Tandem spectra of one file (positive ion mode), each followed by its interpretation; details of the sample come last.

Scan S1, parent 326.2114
• 131.086 → 100 "C10H11+ loss of C11H17NO2"
• 161.096 → 55 "C11H13O+ loss of C10H15NO"
• 326.213 → 49 "precursor"
• 119.086 → 39 "C9H11+"
• 105.070 → 26 "C8H9+"
• 143.086 → 11 "C11H11+ loss of C10H17NO2"
• 91.055 → 8 "C7H7+"
• 167.799 → 5
• 115.055 → 5 "C9H7+"
• 88.121 → 5
• 59.066 → 4
ID: The ion is C21H28NO2+. (p = 1.00). tR 1101 s.

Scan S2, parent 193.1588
• 193.159 → 100 "precursor"
• 109.065 → 57 "C7H9O+ loss of C6H12"
• 175.148 → 32 "C13H19+ loss of H2O"
• 135.117 → 20 "C10H15+ loss of C3H6O"
• 107.086 → 20 "C8H11+ loss of C5H10O"
• 93.070 → 19 "C7H9+ loss of C6H12O"
• 133.102 → 16 "C10H13+ loss of C3H8O"
• 95.049 → 16 "C6H7O+ loss of C7H14"
• 69.070 → 10 "C5H9+ loss of C8H12O"
• 119.085 → 9 "C9H11+ loss of C4H10O"
• 123.117 → 7 "C9H15+ loss of C4H6O"
• 95.085 → 7 "C7H11+ loss of C6H10O"
• 97.101 → 7 "C7H13+ loss of C6H8O"
• 81.070 → 7 "C6H9+ loss of C7H12O"
• 109.102 → 6 "C8H13+ loss of C5H8O"
• 137.096 → 6 "C9H13O+ loss of C4H8"
• 181.164 → 5
• 55.055 → 4 "C4H7+ loss of C9H14O"
ID: The ion is C13H21O+. (p = 1.00). tR 1107 s.
Chance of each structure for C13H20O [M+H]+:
  Ionone, CC(=O)C=CC1C(C)=CCCC1(C)C: 0.39
  pseudoionone, CC(=O)C=CC=C(C)CCC=C(C)C: 0.10
  7-methyl-4-propan-2-yl-1,3,3a,4,5,7a-hexahydroinden-2-one, CC1=CCC(C(C)C)C2CC(=O)CC12: 0.04
  none of these: 0.47

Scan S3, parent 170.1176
• 93.058 → 100 "C6H7N+•"
• 93.070 → 80 "C7H9+ loss of C2H7NO2"
• 135.081 → 75 "C9H11O+ loss of H2O + NH3"
• 107.086 → 59 "C8H11+ loss of CH5NO2"
• 92.050 → 59 "C6H6N+ loss of C3H10O2"
• 79.054 → 52 "C6H7+ loss of C3H9NO2"
• 125.096 → 41 "C8H13O+ loss of CH3NO"
• 153.091 → 37 "C9H13O2+ loss of NH3"
• 67.055 → 24 "C5H7+ loss of C4H9NO2"
• 81.070 → 23 "C6H9+ loss of C3H7NO2"
• 91.054 → 20 "C7H7+ loss of C2H9NO2"
• 55.055 → 19 "C4H7+ loss of C5H9NO2"
• 170.117 → 19 "precursor"
• 57.034 → 15 "C3H5O+ loss of C6H11NO"
• 152.107 → 14 "C9H14NO+ loss of H2O"
• 111.081 → 14 "C7H11O+ loss of C2H5NO"
• 109.065 → 13 "C7H9O+ loss of C2H7NO"
• 117.070 → 10 "C9H9+ loss of 2 H2O + NH3"
ID: The ion is C9H16NO2+. (p = 0.96). tR 1128 s.

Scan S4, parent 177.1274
• 149.133 → 100 "C11H17+ loss of CO"
• 133.101 → 44 "C10H13+ loss of C2H4O"
• 177.128 → 31 "precursor"
• 134.109 → 16 "C10H14+•"
• 105.070 → 13 "C8H9+ loss of C4H8O"
• 121.101 → 6 "C9H13+ loss of C3H4O"
• 91.054 → 5 "C7H7+ loss of C5H10O"
• 119.086 → 5 "C9H11+ loss of C3H6O"
• 99.899 → 3
• 79.054 → 2
• 63.026 → 2
• 54.051 → 2
ID: The ion is C12H17O+. (p = 1.00). tR 1093 s.

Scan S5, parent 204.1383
• 204.138 → 100 "precursor"
• 189.115 → 14 "C12H15NO+•"
• 188.107 → 11 "C12H14NO+ loss of CH4"
• 174.092 → 2 "C11H12NO+ loss of C2H6"
• 186.127 → 1 "C13H16N+ loss of H2O"
• 120.082 → 1 "C8H10N+ loss of C5H8O"
• 172.833 → 1
• 94.863 → 1
ID: Ion C13H18NO+, likely [M+H]+ of C13H17NO; structure open. (p = 0.86). tR 1102 s.

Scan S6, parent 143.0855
• 128.062 → 100 "C10H8+•"
• 143.086 → 82 "precursor"
• 79.018 → 15
• 115.054 → 9 "C9H7+ loss of C2H4"
• 88.023 → 7
• 118.968 → 7
• 56.965 → 5
• 70.013 → 2
• 101.071 → 2
• 141.070 → 2
ID: The ion is C11H11+. (p = 0.99). tR 1103 s.

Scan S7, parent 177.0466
• 177.047 → 100 "precursor"
• 141.070 → 52 "C11H9+ loss of HCl"
• 142.078 → 43 "C11H10+•"
• 143.120 → 8
• 138.080 → 7
• 79.906 → 6
• 59.957 → 5
ID: Ion C11H10Cl+, likely [M+H]+ of C11H9Cl; structure open. (p = 0.95). tR 1114 s.
Chance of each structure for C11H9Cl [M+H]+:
  1-chloro-2-methylnaphthalene, Cc1ccc2ccccc2c1Cl: 0.22
  1-chloro-3-methylazulene, Cc1cc(Cl)c2cccccc1-2: 0.11
  1-chloro-2-methylazulene, Cc1cc2cccccc-2c1Cl: 0.06
  none of these: 0.61

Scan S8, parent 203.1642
• 73.029 → 100 "C3H5O2+ loss of C8H18O"
• 57.070 → 51 "C4H9+ loss of C7H14O3"
• 129.091 → 43 "C7H13O2+ loss of C4H10O"
• 87.081 → 13 "C5H11O+ loss of C6H12O2"
• 147.102 → 13 "C7H15O3+ loss of C4H8"
• 91.039 → 12 "C3H7O3+ loss of C8H16"
• 57.034 → 7 "C3H5O+ loss of C8H18O2"
• 147.117 → 6
• 55.055 → 2
ID: Ion C11H23O3+, likely [M+H]+ of C11H22O3; structure open. (p = 0.96). tR 1099 s.
Chance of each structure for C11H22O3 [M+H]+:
  butyl 3-butoxypropanoate, CCCCOCCC(=O)OCCCC: 0.07
  2,3-dibutoxypropanal, CCCCOCC(C=O)OCCCC: 0.04
  1,1-dibutoxypropan-2-one, CCCCOC(OCCCC)C(C)=O: 0.04
  1,3-dibutoxypropan-2-one, CCCCOCC(=O)COCCCC (in silico): 0.04
  none of these: 0.81

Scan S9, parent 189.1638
• 189.164 → 100 "precursor"
• 133.101 → 58 "C10H13+ loss of C4H8"
• 161.133 → 12 "C12H17+ loss of C2H4"
• 105.070 → 10 "C8H9+ loss of C6H12"
• 159.117 → 10 "C12H15+ loss of C2H6"
• 131.086 → 8 "C10H11+ loss of C4H10"
• 145.101 → 8 "C11H13+ loss of C3H8"
• 119.086 → 4 "C9H11+ loss of C5H10"
• 187.149 → 4
• 147.117 → 2 "C11H15+ loss of C3H6"
• 144.094 → 2
• 98.104 → 2
• 91.055 → 2
ID: The ion is C14H21+. (p = 1.00). tR 1134 s.

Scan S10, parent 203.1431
• 203.143 → 100 "precursor"
• 119.086 → 24 "C9H11+ loss of C5H8O"
• 161.133 → 12 "C12H17+ loss of C2H2O"
• 147.117 → 10 "C11H15+ loss of C3H4O"
• 133.101 → 10 "C10H13+ loss of C4H6O"
• 161.096 → 6 "C11H13O+ loss of C3H6"
• 105.070 → 6 "C8H9+ loss of C6H10O"
• 175.148 → 5 "C13H19+ loss of CO"
• 145.101 → 5 "C11H13+ loss of C3H6O"
• 175.112 → 5 "C12H15O+ loss of C2H4"
• 174.104 → 5 "C12H14O+•"
• 73.029 → 5
• 185.133 → 4 "C14H17+ loss of H2O"
• 131.086 → 4 "C10H11+ loss of C4H8O"
• 91.054 → 4 "C7H7+ loss of C7H12O"
• 117.070 → 3 "C9H9+ loss of C5H10O"
• 173.133 → 3 "C13H17+ loss of CH2O"
• 129.091 → 3
ID: The ion is C14H19O+. (p = 1.00). tR 1103 s.

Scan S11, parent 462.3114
• 406.249 → 100 "C25H32N3O2+ loss of C4H8"
• 338.186 → 50 "C20H24N3O2+ loss of C9H16"
• 462.313 → 27 "precursor"
• 198.128 → 25 "C14H16N+"
• 211.136 → 21 "C15H17N+•"
• 394.248 → 16
• 264.175 → 14 "C19H22N+ loss of C10H18N2O2"
• 155.073 → 12 "C11H9N+•"
• 334.253 → 11 "C24H32N+ loss of C5H8N2O2"
• 266.190 → 10 "C19H24N+ loss of C10H16N2O2"
• 335.257 → 10
• 69.070 → 9
• 326.185 → 9
• 210.129 → 8 "C15H16N+"
• 195.104 → 5
• 278.189 → 5
• 130.065 → 4 "C9H8N+"
• 171.092 → 3 "C11H11N2+"
ID: [M+H]+ of C29H39N3O2. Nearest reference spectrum echinulin, C=CC(C)(C)c1[nH]c2c(CC=C(C)C)cc(CC=C(C)C)cc2c1CC1NC(=O)C(C)NC1=O; the fit is partial, so an isomer is as likely. tR 1109 s.

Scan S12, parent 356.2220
• 161.096 → 100 "C11H13O+ loss of C11H17NO2"
• 339.195 → 67 "C22H27O3+ loss of NH3"
• 119.086 → 56 "C9H11+"
• 105.070 → 36 "C8H9+"
• 143.086 → 19 "C11H11+"
• 91.055 → 13 "C7H7+"
• 131.086 → 9 "C10H11+"
• 128.062 → 7
• 133.102 → 7 "C10H13+"
• 145.101 → 6 "C11H13+"
• 55.018 → 3
• 321.184 → 3
• 303.174 → 3
• 141.070 → 2
ID: The ion is C22H30NO3+. (p = 1.00). tR 1093 s.

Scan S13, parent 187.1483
• 187.148 → 100 "precursor"
• 159.117 → 93 "C12H15+ loss of C2H4"
• 131.086 → 89 "C10H11+ loss of C4H8"
• 143.086 → 37 "C11H11+ loss of C3H8"
• 158.109 → 17 "C12H14+•"
• 144.094 → 15 "C11H12+•"
• 91.054 → 13 "C7H7+ loss of C7H12"
• 118.968 → 12
• 129.070 → 7 "C10H9+ loss of C4H10"
• 145.102 → 6 "C11H13+ loss of C3H6"
• 119.975 → 6
• 130.078 → 5
• 117.070 → 5 "C9H9+ loss of C5H10"
• 157.101 → 4 "C12H13+ loss of C2H6"
• 131.108 → 4
• 163.964 → 4
• 88.022 → 4
• 116.952 → 4
ID: The ion is C14H19+. (p = 0.99). tR 1128 s.

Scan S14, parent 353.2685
• 353.268 → 100 "precursor"
• 261.222 → 94 "C18H29O+ loss of C3H8O3"
• 67.055 → 58 "C5H7+"
• 81.070 → 41 "C6H9+"
• 95.086 → 39 "C7H11+"
• 79.054 → 31 "C6H7+"
• 93.070 → 30 "C7H9+"
• 243.211 → 22 "C18H27+ loss of C3H10O4"
• 107.086 → 18 "C8H11+"
• 109.101 → 18 "C8H13+"
• 105.070 → 15 "C8H9+"
• 91.054 → 15 "C7H7+"
• 121.101 → 12 "C9H13+"
• 163.148 → 8 "C12H19+ loss of C9H18O4"
• 335.256 → 7
• 55.055 → 7 "C4H7+"
• 135.117 → 7 "C10H15+"
• 69.070 → 6 "C5H9+"
ID: Lipid MG 18:3 (C21H36O4, [M+H]+); chains and positions are not fixed. (p = 0.91). tR 1135 s.

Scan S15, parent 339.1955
• 161.096 → 100 "C11H13O+ loss of C11H14O2"
• 322.319 → 75
• 55.055 → 45 "C4H7+"
• 339.195 → 44 "precursor"
• 119.086 → 43 "C9H11+"
• 69.070 → 36 "C5H9+"
• 91.054 → 32 "C7H7+"
• 57.070 → 32 "C4H9+"
• 304.307 → 31
• 105.070 → 29 "C8H9+"
• 131.086 → 24 "C10H11+"
• 83.086 → 24 "C6H11+"
• 143.086 → 15 "C11H11+ loss of C11H16O3"
• 93.070 → 11 "C7H9+"
• 135.117 → 9 "C10H15+"
• 163.112 → 9 "C11H15O+ loss of C11H12O2"
• 81.070 → 9 "C6H9+"
• 145.100 → 9 "C11H13+ loss of C11H14O3"
ID: The ion is C22H27O3+. This ion alone may not settle the call. (p = 0.93). tR 1092 s.

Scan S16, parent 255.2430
• 255.243 → 100 "precursor"
• 130.159 → 73 "C8H20N+ loss of C7H11NO"
• 57.070 → 26 "C4H9+ loss of C11H22N2O"
• 156.139 → 12 "C9H18NO+ loss of C6H13N"
• 74.096 → 6 "C4H12N+ loss of C11H19NO"
• 65.099 → 5
ID: Ion C15H31N2O+, likely [M+H]+ of C15H30N2O; structure open. (p = 0.98). tR 1099 s.
Chance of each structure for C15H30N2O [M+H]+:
  3-cyclohexyl-1,1-bis(2-methylpropyl)urea, CC(C)CN(CC(C)C)C(=O)NC1CCCCC1: 0.34
  1,1-dibutyl-3-cyclohexylurea, CCCCN(CCCC)C(=O)NC1CCCCC1: 0.14
  none of these: 0.52

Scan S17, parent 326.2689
• 326.269 → 100 "precursor"
• 263.237 → 29 "C18H31O+ loss of CH5NO2"
• 60.045 → 26 "C2H6NO+"
• 298.274 → 18 "C18H36NO2+ loss of CO"
• 280.263 → 10 "C18H34NO+ loss of CH2O2"
• 308.258 → 9 "C19H34NO2+ loss of H2O"
• 67.055 → 5 "C5H7+"
• 91.054 → 5 "C7H7+"
• 81.070 → 5 "C6H9+"
• 79.054 → 5 "C6H7+"
• 245.226 → 4 "C18H29+ loss of CH7NO3"
• 95.086 → 4 "C7H11+"
• 55.055 → 4 "C4H7+"
• 95.049 → 3 "C6H7O+"
• 69.070 → 3 "C5H9+"
• 131.086 → 3 "C10H11+ loss of C9H25NO3"
• 93.070 → 3 "C7H9+"
• 290.248 → 3 "C19H32NO+ loss of 2 H2O"
ID: The ion is C19H36NO3+. (p = 0.95). tR 1143 s.

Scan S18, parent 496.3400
• 496.340 → 100 "precursor"
• 104.107 → 38 "C5H14NO+"
• 184.073 → 34 "C5H15NO4P+"
• 86.097 → 32 "C5H12N+"
• 125.000 → 20 "C2H6O4P+"
• 60.081 → 13 "C3H10N+"
• 478.333 → 10
• 71.073 → 3
• 98.984 → 3 "H4O4P+"
• 57.070 → 2 "C4H9+"
• 140.813 → 2
• 194.021 → 2 "C5H9NO5P+"
• 181.122 → 1
ID: Lipid: LPC 16:0 (C24H50NO7P, [M+H]+). The spectrum gives chain length, not branching or attachment site. tR 1107 s.

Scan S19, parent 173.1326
• 173.133 → 100 "precursor"
• 131.086 → 67 "C10H11+ loss of C3H6"
• 145.101 → 44 "C11H13+ loss of C2H4"
• 143.086 → 27 "C11H11+ loss of C2H6"
• 129.070 → 22 "C10H9+ loss of C3H8"
• 158.109 → 17 "C12H14+•"
• 117.070 → 13 "C9H9+ loss of C4H8"
• 91.054 → 8 "C7H7+ loss of C6H10"
• 144.094 → 8 "C11H12+•"
• 119.086 → 7 "C9H11+ loss of C4H6"
• 105.070 → 6 "C8H9+ loss of C5H8"
• 128.062 → 6
• 115.054 → 5 "C9H7+ loss of C4H10"
• 116.062 → 4
• 101.941 → 4
• 62.009 → 3
ID: The ion is C13H17+. (p = 1.00). tR 1121 s.

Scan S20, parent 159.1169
• 159.117 → 100 "precursor"
• 129.070 → 83 "C10H9+ loss of C2H6"
• 144.093 → 78 "C11H12+•"
• 131.086 → 48 "C10H11+ loss of C2H4"
• 119.086 → 40 "C9H11+ loss of C3H4"
• 105.070 → 32 "C8H9+ loss of C4H6"
• 91.054 → 23 "C7H7+ loss of C5H8"
• 117.070 → 20 "C9H9+ loss of C3H6"
• 130.078 → 16 "C10H10+•"
• 128.062 → 12
• 115.054 → 11 "C9H7+ loss of C3H8"
• 142.078 → 10
• 116.062 → 7
• 157.101 → 7
• 143.086 → 7 "C11H11+ loss of CH4"
• 117.960 → 3
• 76.933 → 3
ID: The ion is C12H15+. (p = 1.00). tR 1098 s.

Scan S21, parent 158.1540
• 158.154 → 100 "precursor"
• 102.092 → 33 "C5H12NO+ loss of C4H8"
• 57.070 → 14 "C4H9+ loss of C5H11NO"
• 87.055 → 13
• 107.070 → 6
• 79.039 → 3
ID: Ion C9H20NO+, likely [M+H]+ of C9H19NO; structure open. (p = 0.93). tR 1151 s.
Chance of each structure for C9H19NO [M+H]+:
  N,N-dibutylformamide, CCCCN(C=O)CCCC: 0.35
  N-tert-butyl-2,2-dimethylpropanamide, CC(C)(C)NC(=O)C(C)(C)C: 0.06
  none of these: 0.59

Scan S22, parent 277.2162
• 277.216 → 100 "precursor"
• 179.143 → 39 "C12H19O+ loss of C6H10O"
• 93.070 → 30 "C7H9+ loss of C11H20O2"
• 79.054 → 23 "C6H7+ loss of C12H22O2"
• 81.070 → 23 "C6H9+ loss of C12H20O2"
• 135.117 → 12 "C10H15+ loss of C8H14O2"
• 121.101 → 11 "C9H13+ loss of C9H16O2"
• 149.132 → 11 "C11H17+ loss of C7H12O2"
• 67.055 → 10 "C5H7+"
• 91.054 → 9 "C7H7+ loss of C11H22O2"
• 95.085 → 7 "C7H11+ loss of C11H18O2"
• 105.070 → 7 "C8H9+ loss of C10H20O2"
• 137.108 → 7
• 71.086 → 7 "C5H11+"
• 55.054 → 6 "C4H7+"
• 233.134 → 6
• 93.976 → 6
• 107.086 → 6 "C8H11+ loss of C10H18O2"
ID: The ion is C18H29O2+. (p = 1.00). tR 1099 s.

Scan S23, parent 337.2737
• 337.275 → 100 "precursor"
• 81.070 → 12 "C6H9+"
• 67.055 → 11 "C5H7+"
• 55.055 → 9 "C4H7+"
• 203.774 → 6
• 233.253 → 6
• 115.119 → 5
• 119.086 → 5 "C9H11+"
ID: The ion is C21H37O3+. (p = 1.00). tR 1104 s.
Chance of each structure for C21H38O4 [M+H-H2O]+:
  Rioprostil, CCCCC(C)(O)CC=CC1C(O)CC(=O)C1CCCCCCCO: 0.28
  none of these: 0.72

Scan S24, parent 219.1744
• 187.148 → 100 "C14H19+ loss of CH4O"
• 145.101 → 42 "C11H13+ loss of C4H10O"
• 177.127 → 33 "C12H17O+ loss of C3H6"
• 219.174 → 30 "precursor"
• 131.086 → 28 "C10H11+ loss of C5H12O"
• 159.117 → 19 "C12H15+ loss of C3H8O"
• 105.070 → 18 "C8H9+ loss of C7H14O"
• 107.086 → 15 "C8H11+ loss of C7H12O"
• 91.054 → 13 "C7H7+ loss of C8H16O"
• 117.070 → 13 "C9H9+ loss of C6H14O"
• 135.117 → 13 "C10H15+ loss of C5H8O"
• 143.086 → 12
• 163.148 → 12 "C12H19+ loss of C3H4O"
• 130.078 → 12 "C10H10+•"
• 119.086 → 7 "C9H11+ loss of C6H12O"
• 158.109 → 4
• 133.101 → 3
• 157.101 → 3
ID: The ion is C15H23O+. (p = 1.00). tR 1144 s.

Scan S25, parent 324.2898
• 62.060 → 100 "C2H8NO+"
• 324.290 → 83 "precursor"
• 81.070 → 19 "C6H9+"
• 67.054 → 17 "C5H7+"
• 55.055 → 13 "C4H7+"
• 95.086 → 10 "C7H11+"
• 307.262 → 6
• 118.041 → 3
• 119.950 → 3
• 287.967 → 3
• 76.023 → 2
• 76.095 → 2
ID: Level 3: NAE 18:2 | C20H37NO2 | [M+H]+. tR 1140 s.

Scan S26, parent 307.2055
• 307.206 → 100 "precursor"
• 161.133 → 55 "C12H17+ loss of C10H10O"
• 159.081 → 28 "C11H11O+ loss of C11H16"
• 265.196 → 27 "C20H25+ loss of C2H2O"
• 105.070 → 23 "C8H9+"
• 91.054 → 21 "C7H7+"
• 159.117 → 19 "C12H15+ loss of C10H12O"
• 119.086 → 19 "C9H11+ loss of C13H16O"
• 129.070 → 17 "C10H9+ loss of C12H18O"
• 131.085 → 13 "C10H11+ loss of C12H16O"
• 144.093 → 6 "C11H12+•"
• 143.085 → 5 "C11H11+ loss of C11H16O"
• 145.101 → 5 "C11H13+ loss of C11H14O"
• 233.133 → 4 "C18H17+ loss of C4H10O"
• 205.101 → 4 "C16H13+ loss of C6H14O"
• 279.174 → 4 "C20H23O+ loss of C2H4"
• 128.062 → 3
• 133.101 → 3 "C10H13+ loss of C12H14O"
ID: The ion is C22H27O+. (p = 0.98). tR 1100 s.

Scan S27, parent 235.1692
• 203.143 → 100 "C14H19O+ loss of CH4O"
• 235.170 → 81 "precursor"
• 185.133 → 78 "C14H17+ loss of CH6O2"
• 117.070 → 29 "C9H9+ loss of C6H14O2"
• 173.133 → 28 "C13H17+ loss of C2H6O2"
• 145.101 → 24 "C11H13+ loss of C4H10O2"
• 187.148 → 24 "C14H19+ loss of CH4O2"
• 175.149 → 20 "C13H19+ loss of C2H4O2"
• 119.086 → 20 "C9H11+ loss of C6H12O2"
• 217.159 → 17 "C15H21O+ loss of H2O"
• 156.093 → 11 "C12H12+•"
• 157.101 → 11 "C12H13+ loss of C3H10O2"
• 129.070 → 10 "C10H9+ loss of C5H14O2"
• 142.078 → 9
• 161.133 → 9 "C12H17+ loss of C3H6O2"
• 189.127 → 8 "C13H17O+ loss of C2H6O"
• 131.085 → 6 "C10H11+ loss of C5H12O2"
• 159.117 → 6 "C12H15+ loss of C3H8O2"
ID: The ion is C15H23O2+. (p = 1.00). tR 1108 s.

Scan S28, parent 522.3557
• 522.356 → 100 "precursor"
• 184.074 → 46 "C5H15NO4P+"
• 104.107 → 42 "C5H14NO+"
• 86.097 → 40 "C5H12N+"
• 125.000 → 31 "C2H6O4P+"
• 60.081 → 13 "C3H10N+"
• 504.347 → 10
• 71.073 → 5
• 98.984 → 4 "H4O4P+"
• 55.055 → 2
• 125.990 → 1
• 90.872 → 1
• 126.908 → 1
• 273.116 → 1
• 88.118 → 1
ID: lysophosphatidylcholine; LPC 18:1; C26H52NO7P; [M+H]+. tR 1104 s.

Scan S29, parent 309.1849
• 131.086 → 100 "C10H11+ loss of C11H14O2"
• 161.096 → 73 "C11H13O+ loss of C10H12O"
• 119.086 → 31 "C9H11+ loss of C12H14O2"
• 105.070 → 20 "C8H9+"
• 143.086 → 16 "C11H11+ loss of C10H14O2"
• 91.054 → 14 "C7H7+"
• 128.062 → 7
• 247.147 → 4
• 103.055 → 4
• 290.101 → 3
• 53.058 → 3
• 64.970 → 3
ID: Ion C21H25O2+, likely [M+H]+ of C21H24O2; structure open. (p = 0.70). tR 1102 s.

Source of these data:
Sample origin: Camellia sinensis
MS platform: Thermo Q-Exactive Focus
Preparation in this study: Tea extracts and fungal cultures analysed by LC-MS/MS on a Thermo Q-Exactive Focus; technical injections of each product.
This injection: time: 1 years storage; material: dark tea leaves; treatment: Fuzhuan brick tea; factory: Hunan Baishaxi Tea Factory Co. Ltd
Title: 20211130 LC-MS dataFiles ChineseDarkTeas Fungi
